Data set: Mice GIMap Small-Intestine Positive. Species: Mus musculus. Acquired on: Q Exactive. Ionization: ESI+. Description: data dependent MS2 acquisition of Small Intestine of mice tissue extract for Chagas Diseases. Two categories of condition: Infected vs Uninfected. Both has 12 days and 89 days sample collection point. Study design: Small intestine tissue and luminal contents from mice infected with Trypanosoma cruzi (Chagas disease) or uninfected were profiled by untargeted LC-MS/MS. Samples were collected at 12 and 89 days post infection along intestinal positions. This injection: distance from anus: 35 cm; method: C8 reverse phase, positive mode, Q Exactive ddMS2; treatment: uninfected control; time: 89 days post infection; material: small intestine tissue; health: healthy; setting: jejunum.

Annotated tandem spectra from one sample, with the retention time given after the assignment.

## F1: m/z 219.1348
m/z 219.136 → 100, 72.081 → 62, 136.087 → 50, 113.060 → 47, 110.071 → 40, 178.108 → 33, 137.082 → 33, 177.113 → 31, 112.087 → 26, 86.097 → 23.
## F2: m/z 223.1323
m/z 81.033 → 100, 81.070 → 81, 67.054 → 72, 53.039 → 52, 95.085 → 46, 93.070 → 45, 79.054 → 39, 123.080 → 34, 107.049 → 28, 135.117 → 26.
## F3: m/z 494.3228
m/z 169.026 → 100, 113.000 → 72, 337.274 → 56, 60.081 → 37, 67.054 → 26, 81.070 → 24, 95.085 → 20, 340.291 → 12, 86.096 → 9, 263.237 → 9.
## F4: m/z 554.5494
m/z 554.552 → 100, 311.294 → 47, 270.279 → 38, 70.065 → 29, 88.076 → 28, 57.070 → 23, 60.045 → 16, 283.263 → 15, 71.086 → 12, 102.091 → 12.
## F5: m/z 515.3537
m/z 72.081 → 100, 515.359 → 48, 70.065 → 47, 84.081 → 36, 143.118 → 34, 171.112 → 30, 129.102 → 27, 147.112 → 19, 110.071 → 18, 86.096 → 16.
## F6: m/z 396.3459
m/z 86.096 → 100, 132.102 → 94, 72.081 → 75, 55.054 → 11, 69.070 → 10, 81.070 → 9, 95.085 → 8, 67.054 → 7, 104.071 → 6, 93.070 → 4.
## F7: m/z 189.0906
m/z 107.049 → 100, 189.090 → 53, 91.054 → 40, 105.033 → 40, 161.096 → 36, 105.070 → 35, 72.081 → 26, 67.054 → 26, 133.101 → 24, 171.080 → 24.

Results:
F1 (219.1348): Ion formula C10H15N6+; adduct and structure open. This ion alone may not settle the call. Estimated probability 0.98. RT 4.54 min.
Fragment ions: m/z 72.081 C4H10N+ (loss of C6H5N5); m/z 86.097 C5H12N+ (loss of C5H3N5); m/z 110.071 C5H8N3+ (loss of C5H7N3); m/z 112.087 C5H10N3+ (loss of C5H5N3); m/z 136.087 C7H10N3+ (loss of C3H5N3); m/z 137.082 C6H9N4+ (loss of C4H6N2); m/z 178.108 C8H12N5+ (loss of C2H3N); m/z 219.136 precursor
F2 (223.1323): Formula C13H18O3 ([M+H]+), rings plus double bonds: 5. No structure assigned. RT 2.66 min.
Fragment ions: m/z 53.039 C4H5+ (loss of C9H14O3); m/z 67.054 C5H7+ (loss of C8H12O3); m/z 79.054 C6H7+ (loss of C7H12O3); m/z 81.033 C5H5O+ (loss of C8H14O2); m/z 81.070 C6H9+ (loss of C7H10O3); m/z 93.070 C7H9+ (loss of C6H10O3); m/z 95.085 C7H11+ (loss of C6H8O3); m/z 107.049 C7H7O+ (loss of C6H12O2); m/z 123.080 C8H11O+ (loss of C5H8O2); m/z 135.117 C10H15+ (loss of C3H4O3)
F3 (494.3228): Ion formula C24H49NO7P+; adduct and structure open. Likely class: Glycerophospholipids. Estimated probability 0.94. RT 5.44 min.
Fragment ions: m/z 67.054 C5H7+; m/z 81.070 C6H9+; m/z 95.085 C7H11+; m/z 113.000 CH6O4P+; m/z 169.026 C4H10O5P+; m/z 263.237 C18H31O+; m/z 337.274 C21H37O3+ (loss of C3H12NO4P)
F4 (554.5494): Ion formula C35H72NO3+; adduct and structure open. RT 3.78 min.
Fragment ions: m/z 57.070 C4H9+; m/z 71.086 C5H11+; m/z 270.279 C17H36NO+; m/z 283.263 C18H35O2+; m/z 311.294 C20H39O2+; m/z 554.552 precursor
F5 (515.3537): Likely formula C24H46N6O6 ([M+H]+, ion C24H47N6O6+). Likely class: Polypeptides. RT 1.77 min.
Fragment ions: m/z 70.065 C4H8N+; m/z 72.081 C4H10N+; m/z 84.081 C5H10N+; m/z 86.096 C5H12N+; m/z 110.071 C5H8N3+; m/z 129.102 C6H13N2O+; m/z 143.118 C7H15N2O+; m/z 147.112 C6H15N2O2+; m/z 171.112 C8H15N2O2+; m/z 515.359 precursor
Ranked candidates for C24H46N6O6 [M+H]+: CC(N)C(=O)NC(C(=O)NC(C(=O)NC(C(=O)NC(CCCCN)C(=O)O)C(C)C)C(C)C)C(C)C (in silico): 18%; none of these: 82%
F6 (396.3459): FA 18:1 amide of leucine, C24H45NO3, [M+H]+ (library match). Class: N-acyl amide. RT 3.50 min.
Fragment ions: m/z 55.054 C4H7+; m/z 67.054 C5H7+; m/z 69.070 C5H9+; m/z 72.081 C4H10N+; m/z 81.070 C6H9+; m/z 86.096 C5H12N+; m/z 93.070 C7H9+; m/z 95.085 C7H11+; m/z 132.102 C6H14NO2+
F7 (189.0906): The ion is best explained as C12H13O2+. RT 2.56 min.
Fragment ions: m/z 67.054 C5H7+ (loss of C7H6O2); m/z 91.054 C7H7+ (loss of C5H6O2); m/z 105.033 C7H5O+ (loss of C5H8O); m/z 105.070 C8H9+ (loss of C4H4O2); m/z 107.049 C7H7O+ (loss of C5H6O); m/z 133.101 C10H13+ (loss of C2O2); m/z 161.096 C11H13O+ (loss of CO); m/z 171.080 C12H11O+ (loss of H2O); m/z 189.090 precursor
